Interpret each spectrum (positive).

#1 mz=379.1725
79.0522, 11 | 83.0062, 8 | 93.0675, 8 | 111.1050, 12 | 121.0987, 100
123.1030, 12 | 150.1361, 9 | 161.0978, 9 | 161.1183, 8 | 177.1240, 33
219.1194, 8 | 237.1474, 63 C14H21O3+ | 238.1496, 7 | 241.1491, 11 | 255.2327, 9
259.1296, 15 C14H20NaO3+ | 261.1487, 9 C16H21O3+ | 274.9002, 8 | 284.1875, 8 | 301.1621, 33
302.1641, 19 | 319.1493, 38 C16H24NaO5+ (loss of C2H4O2) | 321.1541, 14 | 335.1692, 9 | 339.2250, 8
355.0234, 11 | 361.2932, 7 | 379.1697, 99 C18H28NaO7+ precursor
Interpretation: Ion C18H28NaO7+, likely [M+Na]+ of C18H28O7; structure open. (p = 0.93). Observed at 278 s.

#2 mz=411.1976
79.0524, 2 | 107.0847, 3 C8H11+ | 119.0843, 43 C9H11+ | 121.1011, 4 C9H13+ | 133.0635, 2 C9H9O+
133.0995, 2 | 135.0792, 12 C9H11O+ | 147.1152, 2 | 149.1308, 15 | 150.1354, 3
151.0806, 2 | 211.0010, 2 | 231.1267, 3 | 239.1641, 2 | 267.0699, 2
281.1328, 2 | 289.1836, 3 | 290.1894, 2 | 291.1554, 8 C15H24NaO4+ | 319.1404, 2
349.1953, 4 | 351.1764, 16 C17H28NaO6+ (loss of C2H4O2) | 352.1863, 3 | 370.1395, 2 | 398.2079, 3
405.1597, 5 | 409.2188, 43 | 411.1975, 100 C19H32NaO8+ precursor
Interpretation: Ion C19H32NaO8+, likely [M+Na]+ of C19H32O8; structure open. (p = 0.90). Observed at 315 s.

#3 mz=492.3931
89.0560, 6 | 163.0905, 9 | 209.1032, 6 | 233.1756, 5 C12H25O4+ | 283.2672, 19
284.2696, 5 | 287.1304, 5 | 310.3046, 7 | 311.2943, 100 C20H39O2+ | 312.3020, 19
429.3453, 5 | 439.3367, 5 | 476.3797, 7
Interpretation: Ion C26H54NO7+, likely [M+NH4]+ of C26H50O7; structure open. (p = 0.92). Observed at 485 s.
Candidates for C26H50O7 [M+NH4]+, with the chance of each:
  2-[2-[2-(2-octadecanoyloxyethoxy)ethoxy]ethoxy]acetic acid, CCCCCCCCCCCCCCCCCC(=O)OCCOCCOCCOCC(=O)O: 45%
  CCCCCCCCCCCCCCCCCC(=O)OCCOCC(O)C1OCC(O)C1O (in silico): 3%
  none of these: 52%

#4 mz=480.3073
89.0568, 11 | 94.0727, 6 | 97.1043, 6 | 119.0829, 6 | 124.0140, 9
173.0170, 12 | 194.0280, 6 | 216.0654, 13 | 255.0981, 6 C9H20O6P+ | 308.2961, 24 C20H38NO+
310.3108, 6 C20H40NO+ | 317.2691, 6 C18H37O4+ | 328.6635, 6 | 339.2266, 13 C16H36O5P+ | 339.2878, 88 C21H39O3+
340.2966, 18 | 341.2878, 6 | 385.1875, 15 | 419.2441, 9 | 421.2474, 6
449.1722, 6 | 455.1793, 7 | 456.1556, 6 | 462.2992, 43 C23H45NO6P+ (loss of H2O) | 464.2985, 9
467.3471, 19 | 474.1960, 8 | 480.3081, 100 C23H47NO7P+ precursor
Interpretation: Level 3: LPE 18:1 | C23H46NO7P | [M+H]+. Observed at 358 s.

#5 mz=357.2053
95.0829, 6 | 121.0639, 34 C8H9O+ | 131.0866, 6 | 135.0799, 13 C9H11O+ | 137.0961, 7 C9H13O+
145.0649, 6 C10H9O+ | 147.0800, 29 C10H11O+ | 151.1112, 8 C10H15O+ | 159.0799, 12 C11H11O+ | 171.0809, 6 C12H11O+
172.1246, 6 | 173.0947, 15 C12H13O+ | 175.1086, 7 | 177.1276, 7 C12H17O+ | 185.0929, 8
197.0949, 8 C14H13O+ | 203.1406, 6 | 217.1288, 7 | 223.0990, 7 | 225.1249, 9
241.1157, 7 | 265.1560, 24 | 293.1882, 33 C21H25O+ (loss of CH2O2 + H2O) | 311.2010, 36 C21H27O2+ (loss of CH2O2) | 312.1985, 10
339.1928, 100 C22H27O3+ (loss of H2O) | 340.1984, 21 | 357.2059, 8 C22H29O4+ precursor
Interpretation: Ion C22H29O4+, likely [M+H]+ of C22H28O4; structure open. Class: Steroids and steroid derivatives. (p = 0.94). Observed at 251 s.
Candidates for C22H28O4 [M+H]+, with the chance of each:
  CC(C(=O)O)C1CCC2C3CCC4=CC(=O)C=CC4(C)C3C(=O)CC12C: 8%
  CC1CC2C3CCC4=CC(=O)C=CC4(C)C3CCC2(C)C1C(=O)C(=O)O: 5%
  CC(C(=O)O)C1CCC2C3CCC4=CC(=O)C=CC4(C)C3CC(=O)C12C (in silico): 5%
  CC1CC2C3CCC4=CC(=O)C=CC4(C)C34OC4CC2(C)C1C(=O)CO: 4%
  none of these: 78%

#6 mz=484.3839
89.0586, 43 C4H9O2+ | 115.1118, 4 | 132.0916, 3 | 133.0168, 4 | 133.0854, 31
134.0908, 4 | 141.1642, 3 | 177.1134, 25 | 185.1902, 5 C12H25O+ | 221.1357, 6
239.1410, 4 | 259.1443, 3 | 273.2379, 13 | 281.9740, 4 | 318.8131, 5
327.1986, 29 C14H31O8+ | 328.2007, 6 | 339.1337, 3 | 339.2605, 4 | 341.3164, 3
351.2097, 3 | 366.0628, 4 | 423.3252, 4 | 447.1552, 4 | 467.3577, 100 C24H51O8+ (loss of NH3)
468.3595, 25 | 481.3195, 3 | 484.3869, 61 C24H54NO8+ precursor
Interpretation: Ion formula C24H54NO8+; adduct and structure open. Class: Organooxygen compounds. (p = 0.99). Observed at 356 s.

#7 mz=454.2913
121.1006, 2 | 124.0224, 2 | 155.0069, 3 | 198.0554, 2 | 216.0644, 8
265.1308, 2 | 282.2752, 12 | 283.2747, 4 | 313.2723, 100 C19H37O3+ | 314.2786, 20
339.1439, 3 | 393.2417, 7 C19H38O6P+ (loss of C2H7NO) | 396.2449, 2 | 413.2556, 2 | 436.2781, 21
437.2803, 7 | 454.2918, 74 C21H45NO7P+ precursor
Interpretation: LPE 16:0, C21H44NO7P, [M+H]+; lysophosphatidylethanolamine by its class-specific fragments. Observed at 350 s.

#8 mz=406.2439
79.0536, 15 C6H7+ | 81.0719, 7 | 89.0605, 5 C4H9O2+ | 93.0689, 14 C7H9+ | 105.0442, 5
107.0848, 22 C8H11+ | 121.0976, 7 | 132.8688, 7 | 149.1319, 100 C11H17+ | 150.1347, 15
151.1105, 4 C10H15O+ | 167.1407, 5 | 184.1376, 5 | 189.1729, 7 | 190.1628, 5
205.1276, 4 | 209.1523, 13 C13H21O2+ | 223.0730, 5 | 227.8614, 4 | 251.2096, 4
269.1748, 8 C15H25O4+ | 327.2206, 5 | 328.2187, 6 | 329.1956, 93 C17H29O6+ (loss of C2H7NO2) | 330.1472, 4
330.1995, 13 | 344.1921, 5 | 349.2014, 4
Interpretation: Ion C19H36NO8+, likely [M+NH4]+ of C19H32O8; structure open. Class: Carboxylic acids and derivatives. (p = 0.95). Observed at 318 s.

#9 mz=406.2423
77.0361, 4 | 79.0523, 5 | 93.0676, 17 | 97.1004, 5 C7H13+ | 99.0795, 6 C6H11O+
107.0853, 29 C8H11+ | 120.0785, 4 | 121.0983, 8 | 122.1037, 4 | 123.1159, 5 C9H15+
124.0845, 4 | 133.0958, 6 | 149.1315, 100 C11H17+ | 150.1324, 25 | 196.9877, 4
213.1062, 4 | 220.0149, 4 | 231.1692, 5 | 267.1981, 19 | 269.1758, 18 C15H25O4+
269.8142, 4 | 287.1614, 5 | 305.1295, 5 | 327.2149, 5 C18H31O5+ (loss of CH5NO3) | 329.1942, 61 C17H29O6+ (loss of C2H7NO2)
330.1949, 16 | 331.2005, 4 | 349.2035, 8
Interpretation: Ion C19H36NO8+, likely [M+NH4]+ of C19H32O8; structure open. Class: Carboxylic acids and derivatives. (p = 0.95). Observed at 316 s.

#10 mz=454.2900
95.0826, 4 | 103.0341, 4 | 130.0705, 5 | 140.1535, 6 | 171.1339, 7
199.1652, 41 | 216.0610, 8 | 271.1660, 5 C11H28O5P+ | 275.2432, 4 | 276.2040, 5
282.2629, 5 | 312.1166, 4 | 313.2713, 100 C19H37O3+ | 314.2842, 12 | 333.2009, 5
335.2593, 5 | 339.1344, 10 | 371.1653, 6 | 373.0335, 5 | 394.2755, 7
403.2488, 4 | 437.3092, 4 | 441.1848, 5 | 451.2270, 9 | 451.2789, 5
452.2408, 6 | 452.7679, 5 | 454.2954, 9 C21H45NO7P+ precursor
Interpretation: [M+H]+ of LPE 16:0, C21H44NO7P (rule-based lipid annotation). Observed at 344 s.

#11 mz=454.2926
155.0102, 4 C3H8O5P+ | 198.0505, 4 | 216.0600, 4 | 257.2481, 2 | 275.2048, 3
279.1215, 3 | 282.2787, 12 C18H36NO+ | 313.2743, 100 C19H37O3+ | 314.2752, 29 | 315.2750, 4
339.1391, 3 | 393.2368, 3 | 436.2812, 22 C21H43NO6P+ (loss of H2O) | 437.2908, 5 | 451.2279, 4
452.2274, 5 | 454.2927, 63 C21H45NO7P+ precursor
Interpretation: Level 3: LPE 16:0 | C21H44NO7P | [M+H]+. Branching and the place of the chain on the backbone are not determined. Observed at 349 s.

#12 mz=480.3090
81.0668, 9 | 109.0968, 11 | 127.1471, 8 C9H19+ | 140.0627, 9 | 147.1178, 10
208.0443, 10 | 240.9828, 11 | 299.2034, 10 | 308.2939, 19 C20H38NO+ | 309.2924, 20
335.0378, 11 | 339.2018, 9 | 339.2899, 63 C21H39O3+ | 339.6972, 9 | 340.2887, 36
361.1553, 17 | 384.2934, 9 | 385.1787, 8 | 411.2991, 10 | 419.2451, 28
432.1572, 8 | 432.3956, 10 | 433.1604, 15 | 452.2048, 9 | 462.3019, 25
462.5585, 14 | 467.3551, 41 | 480.3045, 100 C23H47NO7P+ precursor
Interpretation: Lipid: LPE 18:1 (C23H46NO7P, [M+H]+). Observed at 360 s.

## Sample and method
Source: Homo sapiens
Mass spectrometer: maXis
Study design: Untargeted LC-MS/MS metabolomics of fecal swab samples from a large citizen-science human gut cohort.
Clinical group: healthy
Material: feces
Extract: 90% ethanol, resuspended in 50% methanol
Data set: AmericanGut3K dataset
